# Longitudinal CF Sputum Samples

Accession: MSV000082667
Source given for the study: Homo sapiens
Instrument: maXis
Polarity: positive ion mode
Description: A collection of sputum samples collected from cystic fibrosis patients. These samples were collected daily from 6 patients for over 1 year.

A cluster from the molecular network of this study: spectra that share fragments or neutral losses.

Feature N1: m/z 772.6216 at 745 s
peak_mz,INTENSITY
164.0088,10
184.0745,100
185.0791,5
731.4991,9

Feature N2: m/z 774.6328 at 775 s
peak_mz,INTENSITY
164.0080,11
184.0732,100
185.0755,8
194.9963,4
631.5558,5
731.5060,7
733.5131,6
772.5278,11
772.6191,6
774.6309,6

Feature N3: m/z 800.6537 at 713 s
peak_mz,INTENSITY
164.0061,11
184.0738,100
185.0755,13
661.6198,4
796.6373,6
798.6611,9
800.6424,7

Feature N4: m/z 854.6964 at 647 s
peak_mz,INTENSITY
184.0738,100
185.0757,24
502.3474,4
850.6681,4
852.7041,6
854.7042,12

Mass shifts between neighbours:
N2 = N1 +H2 (2.0112)
N3 = N1 +C2H4 (28.0322)
N4 = N3 +C4H6 (54.0426)

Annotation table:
N2: [M+H]+ of PC O-36:1, C44H88NO7P (rule-based lipid annotation).
N1: [M+H]+ of PC O-36:2, C44H86NO7P (rule-based lipid annotation).
N3: Level 3: PC O-38:2 | C46H90NO7P | [M+H]+.
N4: Level 3: PC O-42:3 | C50H96NO7P | [M+H]+.
